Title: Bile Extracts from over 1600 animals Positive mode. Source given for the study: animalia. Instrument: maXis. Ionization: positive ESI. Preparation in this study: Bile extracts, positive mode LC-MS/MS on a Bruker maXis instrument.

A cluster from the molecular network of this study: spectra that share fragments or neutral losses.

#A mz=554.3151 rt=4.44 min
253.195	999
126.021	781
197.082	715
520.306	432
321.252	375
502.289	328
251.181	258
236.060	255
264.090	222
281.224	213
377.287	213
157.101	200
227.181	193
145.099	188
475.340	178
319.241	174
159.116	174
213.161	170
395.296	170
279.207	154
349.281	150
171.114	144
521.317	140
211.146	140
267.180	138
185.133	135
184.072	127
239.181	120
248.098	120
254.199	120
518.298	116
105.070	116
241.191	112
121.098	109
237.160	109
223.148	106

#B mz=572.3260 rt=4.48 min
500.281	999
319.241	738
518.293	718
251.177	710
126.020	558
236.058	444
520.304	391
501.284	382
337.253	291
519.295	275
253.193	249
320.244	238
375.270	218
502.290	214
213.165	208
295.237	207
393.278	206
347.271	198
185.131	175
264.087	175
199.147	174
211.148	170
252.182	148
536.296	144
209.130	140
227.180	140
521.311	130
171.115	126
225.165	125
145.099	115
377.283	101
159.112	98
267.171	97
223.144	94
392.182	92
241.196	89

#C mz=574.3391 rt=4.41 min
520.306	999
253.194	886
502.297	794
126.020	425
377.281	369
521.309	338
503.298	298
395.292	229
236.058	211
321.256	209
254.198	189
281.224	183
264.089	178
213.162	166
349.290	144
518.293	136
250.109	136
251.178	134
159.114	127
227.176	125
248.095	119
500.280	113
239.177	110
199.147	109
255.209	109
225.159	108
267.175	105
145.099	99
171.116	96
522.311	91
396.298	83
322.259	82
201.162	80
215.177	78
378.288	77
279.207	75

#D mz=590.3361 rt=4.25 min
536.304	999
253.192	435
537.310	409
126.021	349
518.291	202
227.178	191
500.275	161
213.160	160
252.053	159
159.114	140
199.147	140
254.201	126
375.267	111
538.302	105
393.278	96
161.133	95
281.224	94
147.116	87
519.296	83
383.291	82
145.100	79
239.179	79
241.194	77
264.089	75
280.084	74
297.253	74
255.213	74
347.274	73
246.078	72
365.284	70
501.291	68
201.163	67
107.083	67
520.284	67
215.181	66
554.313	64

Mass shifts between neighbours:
C - B: 2.013 (+H2)
C - A: 20.024 (+H4O)
D - C: 15.997 (+O)

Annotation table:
C: C29H51NO8S, [M+H]+, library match (level 2). SMILES CC(CCC(O)C(C)C(=O)NCCS(=O)(=O)O)C1CCC2C3C(O)CC4CC(O)CCC4(C)C3CC(O)C12C
B: Level 3: related to the [M+H]+ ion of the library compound, CC(CCC(O)C(C)C(=O)NCCS(=O)(=O)O)C1CCC2C3C(O)CC4CC(O)CCC4(C)C3CC(O)C12C, with -H2 (-2.0157 Da). (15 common, 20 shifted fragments) Ion C29H50NO8S+, neutral C29H49NO8S. Suggests two fewer hydrogens (one more ring or double bond). The link is tentative.
A: Main product ions: 253.195 C19H25+, 126.021 C2H8NO3S+. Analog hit: a known compound | CC(CCC(O)C(C)C(=O)NCCS(=O)(=O)O)C1CCC2C3C(O)CC4CC(O)CCC4(C)C3CC(O)C12C | [M+H-H2O]+ | delta -2.0157 | -H2. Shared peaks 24, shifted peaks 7. Ion formula C29H48NO7S+. The link is tentative.
D: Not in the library, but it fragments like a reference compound (CC(CCC(O)C(C)C(=O)NCCS(=O)(=O)O)C1CCC2C3C(O)CC4CC(O)CCC4(C)C3CC(O)C12C) offset by +15.9949 = +O. 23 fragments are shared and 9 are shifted. Likely C29H51NO9S, observed as [M+H]+. Treat the relationship as a lead only.
